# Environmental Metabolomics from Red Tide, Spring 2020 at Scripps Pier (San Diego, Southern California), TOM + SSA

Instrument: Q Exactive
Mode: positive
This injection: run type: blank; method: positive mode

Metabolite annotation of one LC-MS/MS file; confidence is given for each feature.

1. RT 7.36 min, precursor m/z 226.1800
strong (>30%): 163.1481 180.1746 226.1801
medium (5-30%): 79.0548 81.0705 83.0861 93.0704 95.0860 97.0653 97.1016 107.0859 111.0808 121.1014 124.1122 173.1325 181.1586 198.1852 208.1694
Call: The ion is C13H24NO2+. (p = 1.00).
Possible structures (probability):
13-amino-13-oxotridecanoic acid, NC(=O)CCCCCCCCCCCC(=O)O as [M+H-H2O]+ (in silico), p=0.09
azacyclotetradecane-2,14-dione, O=C1CCCCCCCCCCCC(=O)N1 as [M+H]+, p=0.03
12-(methylamino)-12-oxododecanoic acid, CNC(=O)CCCCCCCCCCC(=O)O as [M+H-H2O]+, p=0.03
none of these, p=0.85
Peaks:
79.0548: C6H7+
81.0705: C6H9+
83.0861: C6H11+
93.0704: C7H9+
95.0860: C7H11+
97.0653: C6H9O+
97.1016: C7H13+
107.0859: C8H11+
111.0808: C7H11O+
121.1014: C9H13+
124.1122: C8H14N+
163.1481: C12H19+
173.1325: C13H17+
180.1746: C12H22N+
181.1586: C12H21O+
198.1852: C12H24NO+
208.1694: C13H22NO+
226.1801: C13H24NO2+ (precursor)

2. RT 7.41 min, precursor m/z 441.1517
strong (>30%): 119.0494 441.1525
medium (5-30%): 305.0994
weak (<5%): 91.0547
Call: C22H26NaO8+; most likely C22H26O8 as [M+Na]+. No structure assigned. (p = 0.97).
Peaks:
119.0494: C8H7O+
441.1525: C22H26NaO8+ (precursor)

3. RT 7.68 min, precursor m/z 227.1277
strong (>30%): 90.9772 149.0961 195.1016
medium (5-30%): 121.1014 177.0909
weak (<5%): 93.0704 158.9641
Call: C12H19O4+; most likely C12H18O4 as [M+H]+. No structure assigned. (p = 0.98).
Peaks:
93.0704: C7H9+
121.1014: C9H13+
149.0961: C10H13O+
177.0909: C11H13O2+
195.1016: C11H15O3+

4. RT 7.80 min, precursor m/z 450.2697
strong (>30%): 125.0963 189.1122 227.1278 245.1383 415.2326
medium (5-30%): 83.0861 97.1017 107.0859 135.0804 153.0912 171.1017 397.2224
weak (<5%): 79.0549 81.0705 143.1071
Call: Best ion formula, uncertain: C21H40NO9+.
Peaks:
83.0861: C6H11+
97.1017: C7H13+
107.0859: C8H11+
125.0963: C8H13O+
135.0804: C9H11O+
143.1071: C8H15O2+
153.0912: C9H13O2+
171.1017: C9H15O3+
189.1122: C9H17O4+
227.1278: C12H19O4+
245.1383: C12H21O5+
397.2224: C21H33O7+

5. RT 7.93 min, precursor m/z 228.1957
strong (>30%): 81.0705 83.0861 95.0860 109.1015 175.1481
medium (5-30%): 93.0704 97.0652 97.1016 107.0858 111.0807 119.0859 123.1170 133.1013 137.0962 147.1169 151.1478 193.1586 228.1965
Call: The ion is C13H26NO2+. (p = 1.00).
Peaks:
81.0705: C6H9+
83.0861: C6H11+
93.0704: C7H9+
95.0860: C7H11+
97.0652: C6H9O+
97.1016: C7H13+
107.0858: C8H11+
109.1015: C8H13+
111.0807: C7H11O+
119.0859: C9H11+
123.1170: C9H15+
133.1013: C10H13+
147.1169: C11H15+
151.1478: C11H19+
175.1481: C13H19+
193.1586: C13H21O+
228.1965: C13H26NO2+ (precursor)

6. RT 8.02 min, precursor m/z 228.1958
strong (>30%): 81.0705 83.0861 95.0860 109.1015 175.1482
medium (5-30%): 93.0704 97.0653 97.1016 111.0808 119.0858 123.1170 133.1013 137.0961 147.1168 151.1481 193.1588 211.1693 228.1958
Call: The ion is C13H26NO2+. (p = 1.00).
Peaks:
81.0705: C6H9+
83.0861: C6H11+
93.0704: C7H9+
95.0860: C7H11+
97.0653: C6H9O+
97.1016: C7H13+
109.1015: C8H13+
111.0808: C7H11O+
119.0858: C9H11+
123.1170: C9H15+
133.1013: C10H13+
147.1168: C11H15+
151.1481: C11H19+
175.1482: C13H19+
193.1588: C13H21O+
211.1693: C13H23O2+
228.1958: C13H26NO2+ (precursor)

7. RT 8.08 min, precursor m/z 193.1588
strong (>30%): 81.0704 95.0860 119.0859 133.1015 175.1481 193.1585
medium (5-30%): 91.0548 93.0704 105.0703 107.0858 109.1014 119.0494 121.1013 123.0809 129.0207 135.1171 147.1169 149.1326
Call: The ion is C13H21O+. May be an in-source fragment. (p = 1.00).
Peaks:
81.0704: C6H9+
91.0548: C7H7+
93.0704: C7H9+
95.0860: C7H11+
105.0703: C8H9+
107.0858: C8H11+
109.1014: C8H13+
119.0859: C9H11+
121.1013: C9H13+
123.0809: C8H11O+
133.1015: C10H13+
135.1171: C10H15+
147.1169: C11H15+
149.1326: C11H17+
175.1481: C13H19+
193.1585: C13H21O+ (precursor)

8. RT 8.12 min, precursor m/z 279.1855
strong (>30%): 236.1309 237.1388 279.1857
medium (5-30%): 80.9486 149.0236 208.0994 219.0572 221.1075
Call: C19H23N2+; most likely C19H22N2 as [M+H]+. No structure assigned. (p = 0.91).
Possible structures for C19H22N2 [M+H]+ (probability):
CCN(c1ccc(-c2cc3ccccc3[nH]2)cc1)C(C)C (in silico), p=0.10
none of these, p=0.90
Peaks:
208.0994: C14H12N2+•
221.1075: C15H13N2+
236.1309: C16H16N2+•
237.1388: C16H17N2+
279.1857: C19H23N2+ (precursor)

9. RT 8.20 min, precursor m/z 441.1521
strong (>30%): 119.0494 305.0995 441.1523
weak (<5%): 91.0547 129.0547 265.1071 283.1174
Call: C22H26NaO8+; most likely C22H26O8 as [M+Na]+. No structure assigned. Class: Benzene and substituted derivatives. (p = 0.97).
Peaks:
119.0494: C8H7O+
265.1071: C14H17O5+
441.1523: C22H26NaO8+ (precursor)

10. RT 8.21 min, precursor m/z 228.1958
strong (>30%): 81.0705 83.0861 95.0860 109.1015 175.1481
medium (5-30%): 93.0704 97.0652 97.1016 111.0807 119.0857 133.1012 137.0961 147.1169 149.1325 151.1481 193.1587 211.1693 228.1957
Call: The ion is C13H26NO2+. Class: Fatty Acyls. (p = 1.00).
Peaks:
81.0705: C6H9+
83.0861: C6H11+
93.0704: C7H9+
95.0860: C7H11+
97.0652: C6H9O+
97.1016: C7H13+
109.1015: C8H13+
111.0807: C7H11O+
119.0857: C9H11+
133.1012: C10H13+
147.1169: C11H15+
149.1325: C11H17+
151.1481: C11H19+
175.1481: C13H19+
193.1587: C13H21O+
211.1693: C13H23O2+
228.1957: C13H26NO2+ (precursor)

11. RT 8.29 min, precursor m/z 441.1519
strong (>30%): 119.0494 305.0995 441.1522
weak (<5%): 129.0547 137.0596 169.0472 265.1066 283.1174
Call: C22H26NaO8+; most likely C22H26O8 as [M+Na]+. No structure assigned. (p = 0.97).
Peaks:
119.0494: C8H7O+
129.0547: C6H9O3+
137.0596: C8H9O2+
169.0472: C6H10NaO4+
441.1522: C22H26NaO8+ (precursor)

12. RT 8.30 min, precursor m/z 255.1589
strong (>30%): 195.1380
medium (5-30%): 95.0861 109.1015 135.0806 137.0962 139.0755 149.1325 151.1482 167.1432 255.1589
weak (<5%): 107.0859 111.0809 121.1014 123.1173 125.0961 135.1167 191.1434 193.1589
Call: The ion is C14H23O4+. (p = 0.99).
Peaks:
95.0861: C7H11+
107.0859: C8H11+
109.1015: C8H13+
125.0961: C8H13O+
135.0806: C9H11O+
137.0962: C9H13O+
139.0755: C8H11O2+
149.1325: C11H17+
151.1482: C11H19+
167.1432: C11H19O+
191.1434: C13H19O+
193.1589: C13H21O+
195.1380: C12H19O2+
255.1589: C14H23O4+ (precursor)

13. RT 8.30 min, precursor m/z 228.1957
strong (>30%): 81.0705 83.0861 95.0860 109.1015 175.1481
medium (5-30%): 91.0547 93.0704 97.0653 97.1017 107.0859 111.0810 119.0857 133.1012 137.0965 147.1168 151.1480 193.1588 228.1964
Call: The ion is C13H26NO2+. (p = 1.00).
Peaks:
81.0705: C6H9+
83.0861: C6H11+
91.0547: C7H7+
93.0704: C7H9+
95.0860: C7H11+
97.0653: C6H9O+
97.1017: C7H13+
107.0859: C8H11+
109.1015: C8H13+
111.0810: C7H11O+
119.0857: C9H11+
133.1012: C10H13+
147.1168: C11H15+
151.1480: C11H19+
175.1481: C13H19+
193.1588: C13H21O+
228.1964: C13H26NO2+ (precursor)

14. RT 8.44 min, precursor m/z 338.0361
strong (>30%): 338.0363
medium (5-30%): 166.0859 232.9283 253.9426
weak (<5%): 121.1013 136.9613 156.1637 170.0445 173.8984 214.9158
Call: Unknown.

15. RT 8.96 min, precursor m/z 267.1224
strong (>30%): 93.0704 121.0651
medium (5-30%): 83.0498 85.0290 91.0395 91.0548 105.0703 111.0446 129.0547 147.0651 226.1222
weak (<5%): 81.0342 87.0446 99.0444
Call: The ion is C14H19O5+. (p = 0.99).
Peaks:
81.0342: C5H5O+
83.0498: C5H7O+
85.0290: C4H5O2+
91.0395: C3H7O3+
91.0548: C7H7+
93.0704: C7H9+
105.0703: C8H9+
111.0446: C6H7O2+
121.0651: C8H9O+
129.0547: C6H9O3+
147.0651: C6H11O4+

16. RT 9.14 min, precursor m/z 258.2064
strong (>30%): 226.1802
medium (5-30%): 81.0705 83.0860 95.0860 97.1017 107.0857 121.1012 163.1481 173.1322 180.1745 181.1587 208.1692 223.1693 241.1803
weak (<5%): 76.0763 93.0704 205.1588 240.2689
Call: C14H28NO3+; most likely C14H27NO3 as [M+H]+. No structure assigned. (p = 0.96).
Possible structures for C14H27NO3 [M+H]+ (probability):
COC(=O)CCCCCCCCCCCC(N)=O (in silico), p=0.09
14-amino-14-oxotetradecanoic acid, NC(=O)CCCCCCCCCCCCC(=O)O (in silico), p=0.03
none of these, p=0.88
Peaks:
76.0763: C3H10NO+
81.0705: C6H9+
83.0860: C6H11+
93.0704: C7H9+
95.0860: C7H11+
97.1017: C7H13+
107.0857: C8H11+
121.1012: C9H13+
163.1481: C12H19+
173.1322: C13H17+
180.1745: C12H22N+
181.1587: C12H21O+
205.1588: C14H21O+
223.1693: C14H23O2+
226.1802: C13H24NO2+
241.1803: C14H25O3+

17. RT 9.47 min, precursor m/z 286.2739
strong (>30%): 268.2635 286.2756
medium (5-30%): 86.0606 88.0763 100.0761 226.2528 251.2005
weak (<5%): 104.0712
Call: The ion is C17H36NO2+. (p = 1.00).
Peaks:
86.0606: C4H8NO+
88.0763: C4H10NO+
100.0761: C5H10NO+
104.0712: C4H10NO2+
226.2528: C15H32N+
268.2635: C17H34NO+
286.2756: C17H36NO2+ (precursor)

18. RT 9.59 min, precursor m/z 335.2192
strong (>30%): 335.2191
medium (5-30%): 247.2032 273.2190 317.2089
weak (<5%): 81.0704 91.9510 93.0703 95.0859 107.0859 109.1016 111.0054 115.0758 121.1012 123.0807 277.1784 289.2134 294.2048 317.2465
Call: C18H32NaO4+; most likely C18H32O4 as [M+Na]+. No structure assigned. (p = 0.95).
Peaks:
93.0703: C7H9+
95.0859: C7H11+
107.0859: C8H11+
109.1016: C8H13+
111.0054: C3H4NaO3+
115.0758: C6H11O2+
121.1012: C9H13+
123.0807: C8H11O+
247.2032: C15H28NaO+
273.2190: C17H30NaO+
277.1784: C15H26NaO3+
317.2089: C18H30NaO3+
335.2191: C18H32NaO4+ (precursor)

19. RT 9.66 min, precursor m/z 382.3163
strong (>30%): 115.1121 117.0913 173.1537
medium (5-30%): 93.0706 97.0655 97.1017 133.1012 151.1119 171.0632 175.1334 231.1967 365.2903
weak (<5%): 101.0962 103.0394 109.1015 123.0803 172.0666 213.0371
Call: C19H44NO6+; most likely C19H40O6 as [M+NH4]+. No structure assigned. (p = 0.96).
Peaks:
93.0706: C7H9+
97.0655: C6H9O+
97.1017: C7H13+
101.0962: C6H13O+
109.1015: C8H13+
115.1121: C7H15O+
117.0913: C6H13O2+
123.0803: C8H11O+
133.1012: C10H13+
151.1119: C10H15O+
173.1537: C10H21O2+
175.1334: C9H19O3+
365.2903: C19H41O6+

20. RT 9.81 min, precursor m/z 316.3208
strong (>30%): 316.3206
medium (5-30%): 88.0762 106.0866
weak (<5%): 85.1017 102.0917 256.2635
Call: The ion is C19H42NO2+. (p = 1.00).
Peaks:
85.1017: C6H13+
256.2635: C16H34NO+
316.3206: C19H42NO2+ (precursor)

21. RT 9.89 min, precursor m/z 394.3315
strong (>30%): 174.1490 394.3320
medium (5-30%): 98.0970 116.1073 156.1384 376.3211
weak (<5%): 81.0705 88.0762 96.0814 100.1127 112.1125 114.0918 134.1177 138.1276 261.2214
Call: C24H44NO3+; most likely C24H43NO3 as [M+H]+. No structure assigned. (p = 0.90).
Peaks:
81.0705: C6H9+
88.0762: C4H10NO+
96.0814: C6H10N+
98.0970: C6H12N+
100.1127: C6H14N+
112.1125: C7H14N+
114.0918: C6H12NO+
116.1073: C6H14NO+
138.1276: C9H16N+
156.1384: C9H18NO+
174.1490: C9H20NO2+
261.2214: C18H29O+
376.3211: C24H42NO2+
394.3320: C24H44NO3+ (precursor)

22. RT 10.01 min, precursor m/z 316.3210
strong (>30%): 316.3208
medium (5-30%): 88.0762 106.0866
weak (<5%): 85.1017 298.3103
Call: The ion is C19H42NO2+. (p = 1.00).
Peaks:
85.1017: C6H13+
316.3208: C19H42NO2+ (precursor)

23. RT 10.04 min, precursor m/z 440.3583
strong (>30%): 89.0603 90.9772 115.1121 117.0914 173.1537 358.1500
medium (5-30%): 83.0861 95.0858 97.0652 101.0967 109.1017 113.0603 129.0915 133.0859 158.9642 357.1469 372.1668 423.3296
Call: C22H50NO7+; most likely C22H46O7 as [M+NH4]+. No structure assigned. (p = 0.92).
Possible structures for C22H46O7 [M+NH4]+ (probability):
CCCCOCC(C)OCC(C)OCC(C)OCC(C)OCC(C)OCC(C)O, p=0.24
CCCCOC(C)COC(C)COC(C)COC(C)COC(C)COC(C)CO, p=0.07
none of these, p=0.69
Peaks:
83.0861: C6H11+
89.0603: C4H9O2+
95.0858: C7H11+
97.0652: C6H9O+
101.0967: C6H13O+
109.1017: C8H13+
113.0603: C6H9O2+
115.1121: C7H15O+
117.0914: C6H13O2+
129.0915: C7H13O2+
133.0859: C6H13O3+
173.1537: C10H21O2+

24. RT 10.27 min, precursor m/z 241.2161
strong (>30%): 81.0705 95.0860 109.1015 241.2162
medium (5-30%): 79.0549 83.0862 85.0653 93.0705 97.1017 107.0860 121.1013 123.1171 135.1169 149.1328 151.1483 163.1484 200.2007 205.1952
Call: C15H29O2+; most likely C15H28O2 as [M+H]+. No structure assigned. (p = 0.88).
Peaks:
79.0549: C6H7+
81.0705: C6H9+
83.0862: C6H11+
85.0653: C5H9O+
93.0705: C7H9+
95.0860: C7H11+
97.1017: C7H13+
107.0860: C8H11+
109.1015: C8H13+
121.1013: C9H13+
123.1171: C9H15+
151.1483: C11H19+
163.1484: C12H19+
205.1952: C15H25+
241.2162: C15H29O2+ (precursor)

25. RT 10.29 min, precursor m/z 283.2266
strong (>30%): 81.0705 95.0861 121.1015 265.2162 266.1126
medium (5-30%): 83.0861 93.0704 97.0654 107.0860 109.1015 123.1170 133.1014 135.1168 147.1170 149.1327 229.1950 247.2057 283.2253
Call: The ion is C17H31O3+. (p = 0.99).
Peaks:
81.0705: C6H9+
83.0861: C6H11+
93.0704: C7H9+
95.0861: C7H11+
97.0654: C6H9O+
107.0860: C8H11+
109.1015: C8H13+
121.1015: C9H13+
123.1170: C9H15+
133.1014: C10H13+
135.1168: C10H15+
147.1170: C11H15+
149.1327: C11H17+
229.1950: C17H25+
247.2057: C17H27O+
265.2162: C17H29O2+
283.2253: C17H31O3+ (precursor)

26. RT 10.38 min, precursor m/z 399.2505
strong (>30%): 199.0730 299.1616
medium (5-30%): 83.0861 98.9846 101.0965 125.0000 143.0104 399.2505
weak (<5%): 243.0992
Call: Best structure, with high confidence: Tri(butoxyethyl)phosphate, CCCCOCCOP(=O)(OCCOCCCC)OCCOCCCC (C18H39O7P, [M+H]+). (p = 0.90).
Possible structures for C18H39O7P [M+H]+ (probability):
Tri(butoxyethyl)phosphate, CCCCOCCOP(=O)(OCCOCCCC)OCCOCCCC, p=0.90
none of these, p=0.10
Peaks:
83.0861: C6H11+
98.9846: H4O4P+
101.0965: C6H13O+ (piece *CCOCCCC)
125.0000: C2H6O4P+
143.0104: C2H8O5P+
199.0730: C6H16O5P+
399.2505: C18H40O7P+ (precursor)

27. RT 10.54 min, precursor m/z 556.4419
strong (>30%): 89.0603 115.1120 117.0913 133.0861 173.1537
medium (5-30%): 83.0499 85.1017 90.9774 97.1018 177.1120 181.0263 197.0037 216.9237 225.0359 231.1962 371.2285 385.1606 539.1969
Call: C28H62NO9+; most likely C28H58O9 as [M+NH4]+. No structure assigned. (p = 0.95).
Peaks:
83.0499: C5H7O+
85.1017: C6H13+
89.0603: C4H9O2+
97.1018: C7H13+
115.1120: C7H15O+
117.0913: C6H13O2+
133.0861: C6H13O3+
173.1537: C10H21O2+
177.1120: C8H17O4+
231.1962: C13H27O3+
371.2285: C16H35O9+

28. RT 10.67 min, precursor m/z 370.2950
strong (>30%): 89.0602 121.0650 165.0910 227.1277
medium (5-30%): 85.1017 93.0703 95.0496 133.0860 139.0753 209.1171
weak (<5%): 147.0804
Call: C21H40NO4+; most likely C21H36O4 as [M+NH4]+. No structure assigned. Class: Phenol ethers. (p = 0.99).
Possible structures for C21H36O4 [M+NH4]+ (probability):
CCCCCCC(C)(C)c1ccc(OCCOCCOCCO)cc1, p=0.29
none of these, p=0.71
Peaks:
85.1017: C6H13+
93.0703: C7H9+
95.0496: C6H7O+
121.0650: C8H9O+
139.0753: C8H11O2+
147.0804: C10H11O+
165.0910: C10H13O2+
227.1277: C12H19O4+

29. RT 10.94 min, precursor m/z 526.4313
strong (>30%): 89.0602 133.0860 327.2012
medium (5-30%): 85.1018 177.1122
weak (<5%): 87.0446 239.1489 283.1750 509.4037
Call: C27H60NO8+; most likely C27H56O8 as [M+NH4]+. No structure assigned. (p = 0.99).
Possible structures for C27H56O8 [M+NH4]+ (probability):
CCCCCCCCCCCCCOCCOCCOCCOCCOCCOCCOCCO, p=0.19
CCCCCCCCCCCC(C)OCCOCCOCCOCCOCCOCCOCCO (in silico), p=0.10
none of these, p=0.71
Peaks:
85.1018: C6H13+
